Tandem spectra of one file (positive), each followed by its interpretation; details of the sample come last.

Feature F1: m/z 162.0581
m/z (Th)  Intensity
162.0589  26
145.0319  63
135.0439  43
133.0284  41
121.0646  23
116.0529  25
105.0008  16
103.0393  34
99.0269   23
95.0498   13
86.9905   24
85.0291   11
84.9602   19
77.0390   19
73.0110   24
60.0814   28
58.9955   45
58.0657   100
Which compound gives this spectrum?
Tentative composition C6H12NO2S+. Retention time: 81 s. CE 40.
Peaks:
- m/z 58.0657 C3H8N+
- m/z 58.9955 C2H3S+
- m/z 60.0814 C3H10N+
- m/z 73.0110 C3H5S+ (loss of C3H7NO2)
- m/z 77.0390 C6H5+ (loss of H7NO2S)
- m/z 85.0291 C4H5O2+ (loss of C2H7NS)
- m/z 86.9905 C3H3OS+ (loss of C3H9NO)
- m/z 95.0498 C6H7O+ (loss of H5NOS)
- m/z 99.0269 C5H7S+ (loss of CH5NO2)
- m/z 105.0008 C3H5O2S+ (loss of C3H7N)
- m/z 116.0529 C5H10NS+ (loss of CH2O2)
- m/z 145.0319 C6H9O2S+ (loss of NH3)
- m/z 162.0589 C6H12NO2S+ (precursor)

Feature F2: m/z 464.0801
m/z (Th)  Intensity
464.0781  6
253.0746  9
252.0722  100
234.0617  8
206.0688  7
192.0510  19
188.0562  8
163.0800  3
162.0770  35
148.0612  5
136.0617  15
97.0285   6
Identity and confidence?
Putatively 2-[[9-[(2S,3S,4R,5R)-3,4-dihydroxy-5-(phosphonooxymethyl)oxolan-2-yl]purin-6-yl]amino]butanedioic acid (C14H18N5O11P, [M+H]+): O=C(O)CC(Nc1ncnc2c1ncn2C1OC(COP(=O)(O)O)C(O)C1O)C(=O)O. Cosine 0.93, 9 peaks. Retention time: 82 s. CE 40.
Peaks:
- m/z 97.0285 C5H5O2+
- m/z 136.0617 C5H6N5+ protonated adenine
- m/z 206.0688 C6H13N3O3P+
- m/z 464.0781 C14H19N5O11P+ (precursor)

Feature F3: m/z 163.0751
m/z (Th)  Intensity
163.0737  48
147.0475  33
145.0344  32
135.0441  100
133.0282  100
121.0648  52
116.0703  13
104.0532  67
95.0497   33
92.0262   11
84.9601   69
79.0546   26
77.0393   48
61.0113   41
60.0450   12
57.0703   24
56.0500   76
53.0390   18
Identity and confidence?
Composition C10H11O2+; not identified further. Retention time: 86 s. CE 40.
Peaks:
- m/z 53.0390 C4H5+
- m/z 77.0393 C6H5+ (loss of C4H6O2)
- m/z 79.0546 C6H7+ (loss of C4H4O2)
- m/z 92.0262 C6H4O+•
- m/z 95.0497 C6H7O+ (loss of C4H4O)
- m/z 121.0648 C8H9O+ (loss of C2H2O)
- m/z 133.0282 C8H5O2+ (loss of C2H6)
- m/z 135.0441 C8H7O2+ (loss of C2H4)
- m/z 163.0737 C10H11O2+ (precursor)
Chance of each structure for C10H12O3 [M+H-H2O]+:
- Ethyl 4-methoxybenzoate, CCOC(=O)c1ccc(OC)cc1: 0.23
- Anisyl acetate, COc1ccc(COC(C)=O)cc1: 0.03
- Methyl 4-methoxyphenylacetate, COC(=O)Cc1ccc(OC)cc1: 0.03
- none of these: 0.71

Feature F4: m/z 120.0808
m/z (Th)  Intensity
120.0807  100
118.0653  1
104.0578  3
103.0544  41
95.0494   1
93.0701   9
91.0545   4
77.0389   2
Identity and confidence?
Composition C8H10N+; not identified further. May be an in-source fragment. Retention time: 102 s. CE 40.
Peaks:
- m/z 91.0545 C7H7+ (loss of CH3N)
- m/z 93.0701 C7H9+ (loss of HCN)
- m/z 103.0544 C8H7+ (loss of NH3)
- m/z 120.0807 C8H10N+ (precursor)

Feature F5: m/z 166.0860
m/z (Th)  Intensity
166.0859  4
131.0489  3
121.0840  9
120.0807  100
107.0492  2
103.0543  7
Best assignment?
Composition C9H12NO2+; not identified further. Class: Carboxylic acids and derivatives. Retention time: 103 s. CE 40.
Peaks:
- m/z 103.0543 C8H7+ (loss of CH5NO2)
- m/z 120.0807 C8H10N+ (loss of CH2O2)
- m/z 166.0859 C9H12NO2+ (precursor)

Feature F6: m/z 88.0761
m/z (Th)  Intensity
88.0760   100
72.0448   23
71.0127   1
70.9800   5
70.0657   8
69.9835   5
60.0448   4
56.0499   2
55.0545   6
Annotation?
Composition C4H10NO+; not identified further. Retention time: 117 s. CE 40.
Peaks:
- m/z 56.0499 C3H6N+ (loss of CH4O)
- m/z 60.0448 C2H6NO+ (loss of C2H4)
- m/z 70.0657 C4H8N+ (loss of H2O)
- m/z 72.0448 C3H6NO+ (loss of CH4)
- m/z 88.0760 C4H10NO+ (precursor)
Chance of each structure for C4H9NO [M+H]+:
- Isobutyramide, CC(C)C(N)=O: 0.34
- Dimethylacetamide, CC(=O)N(C)C: 0.17
- Butyramide, CCCC(N)=O: 0.13
- 2-amino-2-methylcyclopropan-1-ol, CC1(N)CC1O: 0.04
- butanal oxime, CCCC=NO: 0.04
- none of these: 0.28

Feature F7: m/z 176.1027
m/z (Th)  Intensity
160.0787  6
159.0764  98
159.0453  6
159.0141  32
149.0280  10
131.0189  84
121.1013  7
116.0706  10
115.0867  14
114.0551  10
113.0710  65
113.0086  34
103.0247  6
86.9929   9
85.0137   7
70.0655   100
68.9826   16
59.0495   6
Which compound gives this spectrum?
Best structure, with high confidence: Citrulline, NC(=O)NCCCC(N)C(=O)O (C6H13N3O3, [M+H]+). Retention time: 118 s. CE 40.
Peaks:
- m/z 59.0495 C3H7O+
- m/z 70.0655 C4H8N+
- m/z 113.0710 C5H9N2O+ (loss of CH5NO2)
- m/z 114.0551 C5H8NO2+ (loss of CH6N2O)
- m/z 115.0867 C5H11N2O+ (loss of CH3NO2)
- m/z 116.0706 C5H10NO2+ (*CCCC(N)C(=O)O)
- m/z 159.0764 C6H11N2O3+ (loss of NH3)
Chance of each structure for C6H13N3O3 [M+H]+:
- Citrulline, NC(=O)NCCCC(N)C(=O)O: 0.95
- none of these: 0.05

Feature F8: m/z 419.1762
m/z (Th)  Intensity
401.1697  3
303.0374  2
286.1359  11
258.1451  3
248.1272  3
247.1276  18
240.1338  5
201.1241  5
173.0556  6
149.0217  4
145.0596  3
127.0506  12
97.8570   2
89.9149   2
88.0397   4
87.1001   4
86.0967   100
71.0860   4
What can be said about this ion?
Ion C16H27N4O9+, likely [M+H]+ of C16H26N4O9; structure open. Class: Polypeptides. Retention time: 132 s. CE 40.
Peaks:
- m/z 86.0967 C5H12N+
- m/z 127.0506 C5H7N2O2+
- m/z 173.0556 C6H9N2O4+
- m/z 201.1241 C9H17N2O3+
- m/z 240.1338 C11H18N3O3+
Chance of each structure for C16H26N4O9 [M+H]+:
- CC(C)CC(NC(=O)C(CC(=O)O)NC(=O)CN)C(=O)NC(CC(=O)O)C(=O)O (in silico): 0.07
- CC(C)CC(NC(=O)CNC(=O)C(N)CC(=O)O)C(=O)NC(CC(=O)O)C(=O)O (in silico): 0.04
- CCC(C)C(NC(=O)C(CC(=O)O)NC(=O)CN)C(=O)NC(CC(=O)O)C(=O)O (in silico): 0.03
- none of these: 0.86

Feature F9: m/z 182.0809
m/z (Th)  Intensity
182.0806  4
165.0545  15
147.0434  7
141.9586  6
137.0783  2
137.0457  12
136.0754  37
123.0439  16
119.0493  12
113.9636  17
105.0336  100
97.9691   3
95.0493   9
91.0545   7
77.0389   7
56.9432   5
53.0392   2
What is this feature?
Ion C9H12NO3+, likely [M+H]+ of C9H11NO3; structure open. Retention time: 136 s. CE 40.
Peaks:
- m/z 77.0389 C6H5+
- m/z 91.0545 C7H7+ (loss of C2H5NO3)
- m/z 95.0493 C6H7O+ (loss of C3H5NO2)
- m/z 105.0336 C7H5O+ (loss of C2H7NO2)
- m/z 119.0493 C8H7O+ (loss of CH5NO2)
- m/z 123.0439 C7H7O2+ (loss of C2H5NO)
- m/z 136.0754 C8H10NO+ (loss of CH2O2)
- m/z 147.0434 C9H7O2+ (loss of H2O + NH3)
- m/z 165.0545 C9H9O3+ (loss of NH3)
- m/z 182.0806 C9H12NO3+ (precursor)

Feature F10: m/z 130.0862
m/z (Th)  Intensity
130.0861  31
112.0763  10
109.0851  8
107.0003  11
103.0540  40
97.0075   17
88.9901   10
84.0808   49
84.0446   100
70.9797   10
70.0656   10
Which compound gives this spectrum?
Composition C6H12NO2+; not identified further. Retention time: 138 s. CE 40.
Peaks:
- m/z 70.0656 C4H8N+ (loss of C2H4O2)
- m/z 84.0446 C4H6NO+ (loss of C2H6O)
- m/z 84.0808 C5H10N+ (loss of CH2O2)
- m/z 112.0763 C6H10NO+ (loss of H2O)
- m/z 130.0861 C6H12NO2+ (precursor)

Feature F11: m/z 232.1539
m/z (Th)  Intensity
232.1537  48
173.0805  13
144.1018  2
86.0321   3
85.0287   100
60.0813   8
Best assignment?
[M+H]+ of CAR 4:0, C11H21NO4; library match, given at the level the spectrum supports. Class: acylcarnitine. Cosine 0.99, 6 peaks. Retention time: 142 s. CE 40.
Peaks:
- m/z 60.0813 C3H10N+
- m/z 85.0287 C4H5O2+
- m/z 144.1018 C7H14NO2+ (loss of C4H8O2)
- m/z 173.0805 C8H13O4+ (loss of C3H9N)
- m/z 232.1537 C11H22NO4+ (precursor)

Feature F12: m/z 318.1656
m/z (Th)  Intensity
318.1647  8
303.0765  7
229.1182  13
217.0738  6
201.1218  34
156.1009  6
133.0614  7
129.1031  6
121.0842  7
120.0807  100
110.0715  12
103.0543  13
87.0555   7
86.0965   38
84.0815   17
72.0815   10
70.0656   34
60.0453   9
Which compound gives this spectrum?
Ion C13H24N3O6+, likely [M+H]+ of C13H23N3O6; structure open. Class: Polypeptides. Retention time: 144 s. CE 40.
Peaks:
- m/z 60.0453 C2H6NO+
- m/z 70.0656 C4H8N+
- m/z 72.0815 C4H10N+
- m/z 84.0815 C5H10N+
- m/z 86.0965 C5H12N+
- m/z 87.0555 C3H7N2O+
- m/z 103.0543 C8H7+
- m/z 110.0715 C5H8N3+
- m/z 120.0807 C8H10N+
- m/z 129.1031 C6H13N2O+
- m/z 133.0614 C4H9N2O3+
- m/z 229.1182 C10H17N2O4+ (loss of C3H7NO2)
- m/z 318.1647 C13H24N3O6+ (precursor)

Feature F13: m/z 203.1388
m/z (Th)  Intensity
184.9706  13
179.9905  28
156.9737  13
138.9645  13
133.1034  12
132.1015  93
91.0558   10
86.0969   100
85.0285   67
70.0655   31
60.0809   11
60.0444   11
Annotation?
Composition C9H19N2O3+; not identified further. Class: Carboxylic acids and derivatives. Retention time: 145 s. CE 40.
Peaks:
- m/z 60.0444 C2H6NO+
- m/z 60.0809 C3H10N+
- m/z 70.0655 C4H8N+
- m/z 85.0285 C4H5O2+
- m/z 86.0969 C5H12N+
- m/z 132.1015 C6H14NO2+ (loss of C3H5NO)

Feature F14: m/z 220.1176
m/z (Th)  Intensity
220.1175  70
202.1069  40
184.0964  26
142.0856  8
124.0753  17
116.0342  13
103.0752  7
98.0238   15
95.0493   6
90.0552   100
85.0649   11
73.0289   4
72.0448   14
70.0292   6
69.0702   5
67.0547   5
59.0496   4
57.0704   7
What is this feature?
Neutral formula C9H17NO5 ([M+H]+); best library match pantothenic acid, SMILES CC(C)(CO)C(O)C(=O)NCCC(=O)O. Retention time: 146 s. CE 40.
Peaks:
- m/z 57.0704 C4H9+
- m/z 59.0496 C3H7O+
- m/z 67.0547 C5H7+
- m/z 69.0702 C5H9+
- m/z 70.0292 C3H4NO+
- m/z 72.0448 C3H6NO+
- m/z 73.0289 C3H5O2+
- m/z 85.0649 C5H9O+
- m/z 90.0552 C3H8NO2+
- m/z 95.0493 C6H7O+
- m/z 98.0238 C4H4NO2+
- m/z 103.0752 C5H11O2+ (*C(O)C(C)(C)CO)
- m/z 116.0342 C4H6NO3+ (*C(=O)NCCC(=O)O)
- m/z 124.0753 C7H10NO+ (loss of C2H8O4)
- m/z 142.0856 C7H12NO2+ (loss of C2H6O3)
- m/z 184.0964 C9H14NO3+ (loss of 2 H2O)
- m/z 202.1069 C9H16NO4+ (loss of H2O)
- m/z 220.1175 C9H18NO5+ (precursor)

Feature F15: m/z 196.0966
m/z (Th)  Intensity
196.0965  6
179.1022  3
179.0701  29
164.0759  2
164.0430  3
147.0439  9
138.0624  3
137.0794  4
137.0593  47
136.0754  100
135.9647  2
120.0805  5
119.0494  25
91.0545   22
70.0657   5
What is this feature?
Tyrosine methyl ester, C10H13NO3, [M+H]+, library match (level 2). SMILES COC(=O)C(N)Cc1ccc(O)cc1. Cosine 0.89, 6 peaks. Retention time: 146 s. CE 40.
Peaks:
- m/z 91.0545 C7H7+ benzyl/tropylium
- m/z 119.0494 C8H7O+ (loss of C2H7NO2)
- m/z 136.0754 C8H10NO+ tyrosine immonium
- m/z 137.0593 C8H9O2+ (loss of C2H5NO)
- m/z 147.0439 C9H7O2+ (loss of CH7NO)
- m/z 179.0701 C10H11O3+ (loss of NH3)
- m/z 196.0965 C10H14NO3+ (precursor)

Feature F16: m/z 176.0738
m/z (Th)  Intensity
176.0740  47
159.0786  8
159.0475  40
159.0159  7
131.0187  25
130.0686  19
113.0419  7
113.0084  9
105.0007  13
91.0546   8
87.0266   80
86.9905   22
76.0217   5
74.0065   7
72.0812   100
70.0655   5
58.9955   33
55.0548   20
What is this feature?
Ion C7H14NO2S+, likely [M+H]+ of C7H13NO2S; structure open. Class: Carboxylic acids and derivatives. Retention time: 148 s. CE 40.
Peaks:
- m/z 55.0548 C4H7+
- m/z 58.9955 C2H3S+
- m/z 70.0655 C4H8N+
- m/z 72.0812 C4H10N+
- m/z 74.0065 C2H4NS+
- m/z 76.0217 C2H6NS+
- m/z 86.9905 C3H3OS+ (loss of C4H11NO)
- m/z 87.0266 C4H7S+ (loss of C3H7NO2)
- m/z 91.0546 C7H7+ (loss of H7NO2S)
- m/z 105.0007 C3H5O2S+ (loss of C4H9N)
- m/z 113.0419 C6H9S+ (loss of CH5NO2)
- m/z 130.0686 C6H12NS+ (loss of CH2O2)
- m/z 159.0475 C7H11O2S+ (loss of NH3)
- m/z 176.0740 C7H14NO2S+ (precursor)
Chance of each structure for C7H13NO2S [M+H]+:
- 2-propan-2-yl-1,3-thiazolidine-4-carboxylic acid, CC(C)C1NC(C(=O)O)CS1: 0.08
- 2-propyl-1,3-thiazolidine-4-carboxylic acid, CCCC1NC(C(=O)O)CS1: 0.08
- none of these: 0.84

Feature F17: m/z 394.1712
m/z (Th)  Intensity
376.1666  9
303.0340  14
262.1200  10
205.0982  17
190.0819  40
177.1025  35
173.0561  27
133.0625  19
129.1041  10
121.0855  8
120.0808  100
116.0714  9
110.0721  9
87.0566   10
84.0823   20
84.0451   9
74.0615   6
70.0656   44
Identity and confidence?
Ion C17H24N5O6+, likely [M+H]+ of C17H23N5O6; structure open. Class: Polypeptides. Retention time: 148 s. CE 40.
Peaks:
- m/z 70.0656 C4H8N+
- m/z 84.0451 C4H6NO+
- m/z 110.0721 C5H8N3+
- m/z 116.0714 C5H10NO2+
- m/z 120.0808 C8H10N+
- m/z 173.0561 C6H9N2O4+
- m/z 177.1025 C10H13N2O+
- m/z 190.0819 C6H12N3O4+
- m/z 205.0982 C11H13N2O2+
Chance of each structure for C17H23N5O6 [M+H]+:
- NCC(=O)NC(Cc1ccccc1)C(=O)NCC(=O)NC(CC(N)=O)C(=O)O (in silico): 0.17
- none of these: 0.83

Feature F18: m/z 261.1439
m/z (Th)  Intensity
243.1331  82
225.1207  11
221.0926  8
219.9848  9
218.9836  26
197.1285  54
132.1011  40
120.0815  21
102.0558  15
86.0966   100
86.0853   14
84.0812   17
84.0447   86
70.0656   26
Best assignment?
Ion C11H21N2O5+, likely [M+H]+ of C11H20N2O5; structure open. Class: Carboxylic acids and derivatives. Retention time: 149 s. CE 40.
Peaks:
- m/z 70.0656 C4H8N+
- m/z 84.0447 C4H6NO+
- m/z 84.0812 C5H10N+
- m/z 86.0966 C5H12N+
- m/z 102.0558 C4H8NO2+
- m/z 120.0815 C8H10N+
- m/z 132.1011 C6H14NO2+
- m/z 197.1285 C10H17N2O2+ (loss of CH2O2 + H2O)
- m/z 243.1331 C11H19N2O4+ (loss of H2O)
Chance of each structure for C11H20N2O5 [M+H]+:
- glutamylisoleucine, CCC(C)C(NC(=O)C(N)CCC(=O)O)C(=O)O: 0.43
- Glu-Leu, CC(C)CC(NC(=O)C(N)CCC(=O)O)C(=O)O: 0.03
- gamma-Glu-Ile, CCC(C)C(NC(=O)CCC(N)C(=O)O)C(=O)O: 0.03
- none of these: 0.51

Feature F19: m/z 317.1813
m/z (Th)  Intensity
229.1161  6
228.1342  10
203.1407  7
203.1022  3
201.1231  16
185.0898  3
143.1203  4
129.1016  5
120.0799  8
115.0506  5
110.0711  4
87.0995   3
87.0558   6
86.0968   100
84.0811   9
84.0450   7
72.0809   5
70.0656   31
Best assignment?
Ion C13H25N4O5+, likely [M+H]+ of C13H24N4O5; structure open. Retention time: 149 s. CE 40.
Peaks:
- m/z 70.0656 C4H8N+
- m/z 72.0809 C4H10N+
- m/z 84.0450 C4H6NO+
- m/z 84.0811 C5H10N+
- m/z 86.0968 C5H12N+
- m/z 87.0558 C3H7N2O+
- m/z 110.0711 C5H8N3+
- m/z 115.0506 C4H7N2O2+
- m/z 120.0799 C8H10N+
- m/z 129.1016 C6H13N2O+
- m/z 201.1231 C9H17N2O3+
- m/z 228.1342 C10H18N3O3+ (loss of C3H7NO2)

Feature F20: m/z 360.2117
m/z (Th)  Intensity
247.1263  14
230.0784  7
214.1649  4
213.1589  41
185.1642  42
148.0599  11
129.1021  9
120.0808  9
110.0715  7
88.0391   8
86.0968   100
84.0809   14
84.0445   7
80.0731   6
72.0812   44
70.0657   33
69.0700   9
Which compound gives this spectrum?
Ion C16H30N3O6+, likely [M+H]+ of C16H29N3O6; structure open. Retention time: 149 s. CE 40.
Peaks:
- m/z 69.0700 C5H9+
- m/z 70.0657 C4H8N+
- m/z 72.0812 C4H10N+
- m/z 84.0445 C4H6NO+
- m/z 84.0809 C5H10N+
- m/z 86.0968 C5H12N+
- m/z 88.0391 C3H6NO2+
- m/z 110.0715 C5H8N3+
- m/z 120.0808 C8H10N+
- m/z 129.1021 C6H13N2O+
- m/z 148.0599 C5H10NO4+
- m/z 185.1642 C10H21N2O+
Chance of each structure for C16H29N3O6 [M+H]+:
- Ile-Val-Glu, CCC(C)C(N)C(=O)NC(C(=O)NC(CCC(=O)O)C(=O)O)C(C)C: 0.48
- Leu-Val-Glu, CC(C)CC(N)C(=O)NC(C(=O)NC(CCC(=O)O)C(=O)O)C(C)C: 0.06
- Val-Ile-Glu, CCC(C)C(NC(=O)C(N)C(C)C)C(=O)NC(CCC(=O)O)C(=O)O: 0.04
- none of these: 0.42

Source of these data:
Sample origin: Homo sapiens
Acquired on: Thermo Orbitrap Exploris 120
Sample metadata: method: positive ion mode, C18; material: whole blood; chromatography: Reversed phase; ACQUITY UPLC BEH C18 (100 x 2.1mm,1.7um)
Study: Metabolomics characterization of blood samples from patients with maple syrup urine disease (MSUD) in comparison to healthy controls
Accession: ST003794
